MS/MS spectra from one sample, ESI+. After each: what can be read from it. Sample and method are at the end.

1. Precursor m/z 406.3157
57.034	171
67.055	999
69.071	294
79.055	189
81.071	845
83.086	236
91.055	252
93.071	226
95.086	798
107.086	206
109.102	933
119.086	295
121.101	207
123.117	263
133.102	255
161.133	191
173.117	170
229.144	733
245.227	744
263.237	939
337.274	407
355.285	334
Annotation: Ion C21H44NO6+, likely [M+NH4]+ of C21H40O6; structure open. Estimated probability 0.94. Retention 284 s.
Peak assignments: 263.237 C18H31O+ | 245.227 C18H29+ | 173.117 C9H17O3+ | 161.133 C12H17+ | 123.117 C9H15+ | 119.086 C9H11+ | 109.102 C8H13+ | 107.086 C8H11+ | 95.086 C7H11+ | 93.071 C7H9+ | 91.055 C7H7+ | 83.086 C6H11+ | 81.071 C6H9+ | 79.055 C6H7+ | 69.071 C5H9+ | 67.055 C5H7+ | 57.034 C3H5O+

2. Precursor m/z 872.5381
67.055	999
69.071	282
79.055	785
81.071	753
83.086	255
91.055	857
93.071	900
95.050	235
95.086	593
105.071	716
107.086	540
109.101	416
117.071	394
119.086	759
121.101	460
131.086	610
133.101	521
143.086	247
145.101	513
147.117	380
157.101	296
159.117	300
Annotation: Level 3: related to the [M+NH4]+ ion of 26-(Hexopyranosyloxy)-1,21-dihydroxy-9,19-cyclolanost-24-en-3-yl hexopyranoside, CC(=CCCC(CO)C1CCC2(C)C3CCC4C(C)(C)C(OC5OC(CO)C(O)C(O)C5O)CC(O)C45CC35CCC12C)COC1OC(CO)C(O)C(O)C1O, with +C3H4O (+56.0262 Da). 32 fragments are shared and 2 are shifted. Formula C45H74O15, [M+NH4]+. Treat the relationship as a lead only. Retention 287 s.
Peak assignments: 159.117 C12H15+ | 157.101 C12H13+ | 147.117 C11H15+ | 145.101 C11H13+ | 143.086 C11H11+ | 131.086 C10H11+ | 119.086 C9H11+ | 117.071 C9H9+ | 109.101 C8H13+ | 107.086 C8H11+ | 105.071 C8H9+ | 95.086 C7H11+ | 95.050 C6H7O+ | 93.071 C7H9+ | 91.055 C7H7+ | 83.086 C6H11+ | 81.071 C6H9+ | 79.055 C6H7+ | 69.071 C5H9+ | 67.055 C5H7+

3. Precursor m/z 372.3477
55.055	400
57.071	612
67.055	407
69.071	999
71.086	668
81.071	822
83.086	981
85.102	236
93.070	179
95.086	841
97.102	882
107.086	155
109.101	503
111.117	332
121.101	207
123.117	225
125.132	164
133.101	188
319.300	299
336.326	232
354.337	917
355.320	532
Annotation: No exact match. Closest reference: FA 22:1 amide ([M+H]+ 338.3417), shifted by +34.0055 (+H2O2). 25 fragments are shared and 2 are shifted. Ion C22H46NO3+, neutral C22H45NO3. The link is tentative. Retention 293 s.
Peak assignments: 355.320 C22H43O3+ loss of NH3 | 125.132 C9H17+ | 123.117 C9H15+ | 111.117 C8H15+ | 109.101 C8H13+ | 107.086 C8H11+ | 97.102 C7H13+ | 95.086 C7H11+ | 93.070 C7H9+ | 85.102 C6H13+ | 83.086 C6H11+ | 81.071 C6H9+ | 71.086 C5H11+ | 69.071 C5H9+ | 67.055 C5H7+ | 57.071 C4H9+ | 55.055 C4H7+

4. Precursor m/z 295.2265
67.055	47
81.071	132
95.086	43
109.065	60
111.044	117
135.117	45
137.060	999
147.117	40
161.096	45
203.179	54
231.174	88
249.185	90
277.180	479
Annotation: The ion is C18H31O3+. Estimated probability 1.00. Retention 297 s.
Peak assignments: 249.185 C16H25O2+ loss of C2H6O | 231.174 C16H23O+ loss of C2H8O2 | 203.179 C15H23+ loss of C3H8O3 | 161.096 C11H13O+ | 147.117 C11H15+ | 137.060 C8H9O2+ | 135.117 C10H15+ | 111.044 C6H7O2+ | 109.065 C7H9O+ | 95.086 C7H11+ | 81.071 C6H9+ | 67.055 C5H7+

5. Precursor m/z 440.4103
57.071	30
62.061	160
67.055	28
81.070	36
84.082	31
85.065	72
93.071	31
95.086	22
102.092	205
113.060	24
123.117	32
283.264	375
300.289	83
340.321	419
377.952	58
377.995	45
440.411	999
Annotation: Ion C27H54NO3+, likely [M+H]+ of C27H53NO3; structure open. Estimated probability 0.97. Retention 299 s.
Peak assignments: 440.411 C27H54NO3+ precursor | 340.321 C21H42NO2+ | 283.264 C18H35O2+ | 123.117 C9H15+ | 113.060 C6H9O2+ | 102.092 C5H12NO+ | 95.086 C7H11+ | 93.071 C7H9+ | 85.065 C5H9O+ | 84.082 C5H10N+ | 81.070 C6H9+ | 67.055 C5H7+ | 62.061 C2H8NO+ | 57.071 C4H9+
Structure candidates for C27H53NO3 [M+H]+, most likely first: CCCCCCCCCCCCCCCC(=O)OCCN1C(C)(C)CC(O)CC1(C)C (in silico), p=20% | not listed, p=80%

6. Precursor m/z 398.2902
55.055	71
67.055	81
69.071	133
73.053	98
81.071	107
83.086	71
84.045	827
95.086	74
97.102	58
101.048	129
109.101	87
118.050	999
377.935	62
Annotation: The ion is C22H40NO5+. Estimated probability 1.00. Retention 301 s.
Peak assignments: 118.050 C4H8NO3+ | 109.101 C8H13+ | 97.102 C7H13+ | 95.086 C7H11+ | 84.045 C4H6NO+ | 83.086 C6H11+ | 81.071 C6H9+ | 69.071 C5H9+ | 67.055 C5H7+ | 55.055 C4H7+

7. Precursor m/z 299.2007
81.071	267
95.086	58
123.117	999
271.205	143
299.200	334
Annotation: The ion is C20H27O2+. Estimated probability 0.99. Retention 302 s.
Peak assignments: 299.200 C20H27O2+ precursor | 271.205 C19H27O+ loss of CO | 123.117 C9H15+ | 95.086 C7H11+ | 81.071 C6H9+

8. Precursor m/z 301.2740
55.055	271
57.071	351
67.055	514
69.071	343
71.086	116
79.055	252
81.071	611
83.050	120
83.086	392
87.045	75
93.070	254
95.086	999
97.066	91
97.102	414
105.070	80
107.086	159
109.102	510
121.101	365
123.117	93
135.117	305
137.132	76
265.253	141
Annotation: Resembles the [M+H]+ spectrum of FA 18:1;O2 (m/z 315.2530); the precursor differs by +H2 -O. (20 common, 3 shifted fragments) So [M+H]+ of C18H36O3. Most simply a carbonyl reduced to CH2, position undetermined. Treat the relationship as a lead only. Retention 303 s.
Peak assignments: 265.253 C18H33O+ loss of 2 H2O | 137.132 C10H17+ | 135.117 C10H15+ | 123.117 C9H15+ | 109.102 C8H13+ | 107.086 C8H11+ | 105.070 C8H9+ | 97.102 C7H13+ | 97.066 C6H9O+ | 95.086 C7H11+ | 93.070 C7H9+ | 83.086 C6H11+ | 83.050 C5H7O+ | 81.071 C6H9+ | 79.055 C6H7+ | 71.086 C5H11+ | 69.071 C5H9+ | 67.055 C5H7+ | 57.071 C4H9+ | 55.055 C4H7+

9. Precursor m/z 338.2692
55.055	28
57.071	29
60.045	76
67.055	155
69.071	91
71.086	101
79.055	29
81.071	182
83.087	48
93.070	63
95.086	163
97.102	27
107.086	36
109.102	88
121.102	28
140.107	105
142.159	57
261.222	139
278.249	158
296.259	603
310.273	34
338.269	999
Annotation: The ion is C20H36NO3+. Estimated probability 0.99. Retention 306 s.
Peak assignments: 338.269 C20H36NO3+ precursor | 296.259 C18H34NO2+ loss of C2H2O | 278.249 C18H32NO+ loss of C2H4O2 | 261.222 C18H29O+ loss of C2H7NO2 | 142.159 C9H20N+ | 140.107 C8H14NO+ | 109.102 C8H13+ | 107.086 C8H11+ | 97.102 C7H13+ | 95.086 C7H11+ | 93.070 C7H9+ | 83.087 C6H11+ | 81.071 C6H9+ | 79.055 C6H7+ | 71.086 C5H11+ | 69.071 C5H9+ | 67.055 C5H7+ | 60.045 C2H6NO+ | 57.071 C4H9+ | 55.055 C4H7+

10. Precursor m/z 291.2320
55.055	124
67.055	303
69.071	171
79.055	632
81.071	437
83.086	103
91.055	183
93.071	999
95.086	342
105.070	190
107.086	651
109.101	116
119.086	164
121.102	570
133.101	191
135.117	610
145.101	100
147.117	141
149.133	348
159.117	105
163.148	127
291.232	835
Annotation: The ion is C19H31O2+. Estimated probability 1.00. Retention 308 s.
Peak assignments: 291.232 C19H31O2+ precursor | 163.148 C12H19+ | 159.117 C12H15+ | 149.133 C11H17+ | 147.117 C11H15+ | 145.101 C11H13+ | 135.117 C10H15+ | 119.086 C9H11+ | 109.101 C8H13+ | 107.086 C8H11+ | 105.070 C8H9+ | 95.086 C7H11+ | 93.071 C7H9+ | 91.055 C7H7+ | 83.086 C6H11+ | 81.071 C6H9+ | 79.055 C6H7+ | 69.071 C5H9+ | 67.055 C5H7+ | 55.055 C4H7+

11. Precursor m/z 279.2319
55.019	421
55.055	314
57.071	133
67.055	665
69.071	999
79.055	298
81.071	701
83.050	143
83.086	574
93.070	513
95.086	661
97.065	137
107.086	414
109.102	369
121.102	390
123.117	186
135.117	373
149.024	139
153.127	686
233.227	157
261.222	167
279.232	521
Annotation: The ion is C18H31O2+. Estimated probability 1.00. Retention 309 s.
Peak assignments: 279.232 C18H31O2+ precursor | 261.222 C18H29O+ loss of H2O | 233.227 C17H29+ loss of CH2O2 | 153.127 C10H17O+ | 135.117 C10H15+ | 123.117 C9H15+ | 109.102 C8H13+ | 107.086 C8H11+ | 97.065 C6H9O+ | 95.086 C7H11+ | 93.070 C7H9+ | 83.086 C6H11+ | 83.050 C5H7O+ | 81.071 C6H9+ | 79.055 C6H7+ | 69.071 C5H9+ | 67.055 C5H7+ | 57.071 C4H9+ | 55.055 C4H7+ | 55.019 C3H3O+

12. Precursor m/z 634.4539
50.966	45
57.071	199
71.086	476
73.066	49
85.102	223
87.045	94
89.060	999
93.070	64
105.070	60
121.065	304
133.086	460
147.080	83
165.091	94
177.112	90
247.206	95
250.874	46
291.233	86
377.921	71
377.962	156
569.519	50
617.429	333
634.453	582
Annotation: Tentative: Nonoxynol-9 (C33H60O10, [M+NH4]+), CCCCCCCCCc1ccc(OCCOCCOCCOCCOCCOCCOCCOCCOCCO)cc1, or a close isomer. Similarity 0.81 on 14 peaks. Retention 313 s.
Peak assignments: 634.453 C33H64NO10+ precursor | 617.429 C33H61O10+ loss of NH3 | 291.233 C19H31O2+ | 247.206 C17H27O+ | 177.112 C8H17O4+ | 165.091 C10H13O2+ | 147.080 C10H11O+ | 121.065 C8H9O+ | 93.070 C7H9+ | 89.060 C4H9O2+ | 87.045 C4H7O2+ | 85.102 C6H13+ | 71.086 C5H11+ | 57.071 C4H9+

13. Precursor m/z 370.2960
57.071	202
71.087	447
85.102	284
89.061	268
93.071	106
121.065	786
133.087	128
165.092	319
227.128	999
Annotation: Ion C21H40NO4+, likely [M+NH4]+ of C21H36O4; structure open. Likely class: Phenol ethers. Estimated probability 0.97. Retention 315 s.
Peak assignments: 227.128 C12H19O4+ | 165.092 C10H13O2+ | 121.065 C8H9O+ | 93.071 C7H9+ | 85.102 C6H13+ | 71.087 C5H11+ | 57.071 C4H9+
Structure candidates for C21H36O4 [M+NH4]+, most likely first: CCCCCCC(C)(C)c1ccc(OCCOCCOCCO)cc1, p=29% | not listed, p=71%

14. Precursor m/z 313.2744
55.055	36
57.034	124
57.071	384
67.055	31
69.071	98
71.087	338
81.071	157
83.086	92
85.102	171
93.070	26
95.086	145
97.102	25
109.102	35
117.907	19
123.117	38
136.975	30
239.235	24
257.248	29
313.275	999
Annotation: The ion is C19H37O3+. Estimated probability 1.00. Retention 317 s.
Peak assignments: 313.275 C19H37O3+ precursor | 257.248 C16H33O2+ loss of C3H4O | 123.117 C9H15+ | 109.102 C8H13+ | 97.102 C7H13+ | 95.086 C7H11+ | 93.070 C7H9+ | 85.102 C6H13+ | 83.086 C6H11+ | 81.071 C6H9+ | 71.087 C5H11+ | 69.071 C5H9+ | 67.055 C5H7+ | 57.071 C4H9+ | 57.034 C3H5O+ | 55.055 C4H7+

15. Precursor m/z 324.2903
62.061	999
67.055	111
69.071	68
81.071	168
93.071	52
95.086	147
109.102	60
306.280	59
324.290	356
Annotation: [M+H]+ of NAE 18:2, C20H37NO2. Estimated probability 0.99. Retention 317 s.
Peak assignments: 324.290 C20H38NO2+ precursor | 306.280 C20H36NO+ loss of H2O | 109.102 C8H13+ | 95.086 C7H11+ | 93.071 C7H9+ | 81.071 C6H9+ | 69.071 C5H9+ | 67.055 C5H7+ | 62.061 C2H8NO+

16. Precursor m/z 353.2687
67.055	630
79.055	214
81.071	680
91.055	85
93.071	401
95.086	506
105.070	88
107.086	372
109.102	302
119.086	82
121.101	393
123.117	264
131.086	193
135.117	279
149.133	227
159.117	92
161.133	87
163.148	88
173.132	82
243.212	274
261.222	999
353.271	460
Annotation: [M+H]+ of MG 18:3, C21H36O4. Estimated probability 0.93. Retention 319 s.
Peak assignments: 353.271 C21H37O4+ precursor | 261.222 C18H29O+ loss of C3H8O3 | 243.212 C18H27+ | 173.132 C13H17+ | 163.148 C12H19+ | 161.133 C12H17+ | 159.117 C12H15+ | 149.133 C11H17+ | 135.117 C10H15+ | 131.086 C10H11+ | 123.117 C9H15+ | 119.086 C9H11+ | 109.102 C8H13+ | 107.086 C8H11+ | 105.070 C8H9+ | 95.086 C7H11+ | 93.071 C7H9+ | 91.055 C7H7+ | 81.071 C6H9+ | 79.055 C6H7+ | 67.055 C5H7+

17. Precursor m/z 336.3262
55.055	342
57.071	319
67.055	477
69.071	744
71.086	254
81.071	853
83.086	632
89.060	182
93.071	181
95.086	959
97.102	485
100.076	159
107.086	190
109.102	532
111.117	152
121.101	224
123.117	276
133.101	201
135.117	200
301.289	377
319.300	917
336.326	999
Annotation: The ion is C22H42NO+. Estimated probability 0.99. Retention 328 s.
Peak assignments: 336.326 C22H42NO+ precursor | 319.300 C22H39O+ loss of NH3 | 301.289 C22H37+ loss of H2O + NH3 | 135.117 C10H15+ | 123.117 C9H15+ | 111.117 C8H15+ | 109.102 C8H13+ | 107.086 C8H11+ | 100.076 C5H10NO+ | 97.102 C7H13+ | 95.086 C7H11+ | 93.071 C7H9+ | 83.086 C6H11+ | 81.071 C6H9+ | 71.086 C5H11+ | 69.071 C5H9+ | 67.055 C5H7+ | 57.071 C4H9+ | 55.055 C4H7+

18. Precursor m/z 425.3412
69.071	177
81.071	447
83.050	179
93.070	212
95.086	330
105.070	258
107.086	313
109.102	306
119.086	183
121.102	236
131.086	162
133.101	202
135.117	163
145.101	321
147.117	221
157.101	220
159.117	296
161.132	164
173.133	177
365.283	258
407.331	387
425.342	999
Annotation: The ion is C29H45O2+. Estimated probability 0.99. Retention 328 s.
Peak assignments: 425.342 C29H45O2+ precursor | 407.331 C29H43O+ loss of H2O | 173.133 C13H17+ | 161.132 C12H17+ | 159.117 C12H15+ | 157.101 C12H13+ | 147.117 C11H15+ | 145.101 C11H13+ | 135.117 C10H15+ | 131.086 C10H11+ | 119.086 C9H11+ | 109.102 C8H13+ | 107.086 C8H11+ | 105.070 C8H9+ | 95.086 C7H11+ | 93.070 C7H9+ | 83.050 C5H7O+ | 81.071 C6H9+ | 69.071 C5H9+

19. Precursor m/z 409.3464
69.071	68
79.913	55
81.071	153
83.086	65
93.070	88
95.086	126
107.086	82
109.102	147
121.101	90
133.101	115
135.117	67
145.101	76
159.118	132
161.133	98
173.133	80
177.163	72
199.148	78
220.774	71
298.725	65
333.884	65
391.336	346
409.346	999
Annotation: The ion is C29H45O+. Estimated probability 0.98. Retention 332 s.
Peak assignments: 409.346 C29H45O+ precursor | 391.336 C29H43+ loss of H2O | 177.163 C13H21+ | 173.133 C13H17+ | 161.133 C12H17+ | 159.118 C12H15+ | 145.101 C11H13+ | 135.117 C10H15+ | 109.102 C8H13+ | 107.086 C8H11+ | 95.086 C7H11+ | 93.070 C7H9+ | 83.086 C6H11+ | 81.071 C6H9+ | 69.071 C5H9+

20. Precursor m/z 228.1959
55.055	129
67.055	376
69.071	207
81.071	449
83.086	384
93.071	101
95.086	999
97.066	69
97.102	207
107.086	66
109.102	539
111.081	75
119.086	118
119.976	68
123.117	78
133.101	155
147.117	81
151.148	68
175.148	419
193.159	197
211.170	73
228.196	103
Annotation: The ion is C13H26NO2+. Estimated probability 1.00. Retention 332 s.
Peak assignments: 228.196 C13H26NO2+ precursor | 211.170 C13H23O2+ loss of NH3 | 193.159 C13H21O+ loss of H2O + NH3 | 175.148 C13H19+ loss of 2 H2O + NH3 | 151.148 C11H19+ loss of C2H7NO2 | 147.117 C11H15+ loss of C2H11NO2 | 123.117 C9H15+ | 119.086 C9H11+ | 111.081 C7H11O+ | 109.102 C8H13+ | 107.086 C8H11+ | 97.102 C7H13+ | 97.066 C6H9O+ | 95.086 C7H11+ | 93.071 C7H9+ | 83.086 C6H11+ | 81.071 C6H9+ | 69.071 C5H9+ | 67.055 C5H7+ | 55.055 C4H7+

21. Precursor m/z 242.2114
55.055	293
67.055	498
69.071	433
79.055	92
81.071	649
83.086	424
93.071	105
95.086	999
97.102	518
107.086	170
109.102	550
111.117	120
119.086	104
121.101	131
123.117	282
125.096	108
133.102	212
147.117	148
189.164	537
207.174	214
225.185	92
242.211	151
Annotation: The ion is C14H28NO2+. Estimated probability 1.00. Retention 332 s.
Peak assignments: 242.211 C14H28NO2+ precursor | 225.185 C14H25O2+ loss of NH3 | 207.174 C14H23O+ loss of H2O + NH3 | 189.164 C14H21+ loss of 2 H2O + NH3 | 147.117 C11H15+ loss of C3H13NO2 | 125.096 C8H13O+ | 123.117 C9H15+ | 119.086 C9H11+ | 111.117 C8H15+ | 109.102 C8H13+ | 107.086 C8H11+ | 97.102 C7H13+ | 95.086 C7H11+ | 93.071 C7H9+ | 83.086 C6H11+ | 81.071 C6H9+ | 79.055 C6H7+ | 69.071 C5H9+ | 67.055 C5H7+ | 55.055 C4H7+

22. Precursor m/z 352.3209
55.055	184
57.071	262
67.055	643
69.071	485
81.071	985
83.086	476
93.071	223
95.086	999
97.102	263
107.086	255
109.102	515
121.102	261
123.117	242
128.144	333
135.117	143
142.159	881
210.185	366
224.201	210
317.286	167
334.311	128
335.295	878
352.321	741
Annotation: The ion is C22H42NO2+. Estimated probability 0.93. Retention 333 s.
Peak assignments: 352.321 C22H42NO2+ precursor | 335.295 C22H39O2+ loss of NH3 | 334.311 C22H40NO+ loss of H2O | 317.286 C22H37O+ loss of H2O + NH3 | 224.201 C14H26NO+ | 210.185 C13H24NO+ | 142.159 C9H20N+ | 135.117 C10H15+ | 128.144 C8H18N+ | 123.117 C9H15+ | 109.102 C8H13+ | 107.086 C8H11+ | 97.102 C7H13+ | 95.086 C7H11+ | 93.071 C7H9+ | 83.086 C6H11+ | 81.071 C6H9+ | 69.071 C5H9+ | 67.055 C5H7+ | 57.071 C4H9+ | 55.055 C4H7+

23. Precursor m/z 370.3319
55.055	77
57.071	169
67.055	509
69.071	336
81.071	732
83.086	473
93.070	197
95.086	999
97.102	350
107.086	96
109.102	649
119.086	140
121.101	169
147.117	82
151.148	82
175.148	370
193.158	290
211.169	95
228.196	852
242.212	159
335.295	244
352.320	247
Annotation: Ion C22H44NO3+, likely [M+H]+ of C22H43NO3; structure open. Estimated probability 0.83. Retention 333 s.
Peak assignments: 335.295 C22H39O2+ loss of H2O + NH3 | 242.212 C14H28NO2+ | 228.196 C13H26NO2+ | 211.169 C13H23O2+ | 193.158 C13H21O+ | 175.148 C13H19+ | 151.148 C11H19+ | 147.117 C11H15+ | 119.086 C9H11+ | 109.102 C8H13+ | 107.086 C8H11+ | 97.102 C7H13+ | 95.086 C7H11+ | 93.070 C7H9+ | 83.086 C6H11+ | 81.071 C6H9+ | 69.071 C5H9+ | 67.055 C5H7+ | 57.071 C4H9+ | 55.055 C4H7+

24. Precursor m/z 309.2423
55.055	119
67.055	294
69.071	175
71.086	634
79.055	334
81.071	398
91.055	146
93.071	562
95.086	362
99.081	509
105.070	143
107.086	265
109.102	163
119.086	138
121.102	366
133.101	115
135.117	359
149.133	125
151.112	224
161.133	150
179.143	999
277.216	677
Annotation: The ion is C19H33O3+. Estimated probability 1.00. Retention 333 s.
Peak assignments: 277.216 C18H29O2+ loss of CH4O | 179.143 C12H19O+ | 161.133 C12H17+ | 151.112 C10H15O+ | 149.133 C11H17+ | 135.117 C10H15+ | 119.086 C9H11+ | 109.102 C8H13+ | 107.086 C8H11+ | 105.070 C8H9+ | 99.081 C6H11O+ | 95.086 C7H11+ | 93.071 C7H9+ | 91.055 C7H7+ | 81.071 C6H9+ | 79.055 C6H7+ | 71.086 C5H11+ | 69.071 C5H9+ | 67.055 C5H7+ | 55.055 C4H7+

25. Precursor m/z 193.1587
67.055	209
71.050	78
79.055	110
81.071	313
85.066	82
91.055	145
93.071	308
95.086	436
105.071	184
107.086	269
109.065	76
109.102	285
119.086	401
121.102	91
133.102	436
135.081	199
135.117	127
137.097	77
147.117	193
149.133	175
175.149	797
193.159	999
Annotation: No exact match. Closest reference: 12-Hydroxy lauric acid, O=C(O)CCCCCCCCCCCO ([M+H-2H2O]+ 181.1587), shifted by +12.0000 (+C). (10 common, 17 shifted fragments) That gives C13H21O+. The link is tentative. May be an in-source fragment of scan 20. Retention 333 s.
Peak assignments: 193.159 C13H21O+ precursor | 175.149 C13H19+ loss of H2O | 149.133 C11H17+ loss of C2H4O | 147.117 C11H15+ loss of C2H6O | 137.097 C9H13O+ loss of C4H8 | 135.117 C10H15+ loss of C3H6O | 119.086 C9H11+ loss of C4H10O | 109.102 C8H13+ loss of C5H8O | 109.065 C7H9O+ loss of C6H12 | 107.086 C8H11+ loss of C5H10O | 105.071 C8H9+ loss of C5H12O | 95.086 C7H11+ loss of C6H10O | 93.071 C7H9+ | 91.055 C7H7+ | 85.066 C5H9O+ | 81.071 C6H9+ | 79.055 C6H7+ | 71.050 C4H7O+ | 67.055 C5H7+

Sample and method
Species: Jatropha mahafalensis
MS platform: Q Exactive
Extract: ethyl acetate (100%)
Material: leaves
Method: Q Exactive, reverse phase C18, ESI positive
Title: sdiv ecometabolomics toydataset
Keywords: ecometabolomics
Accession: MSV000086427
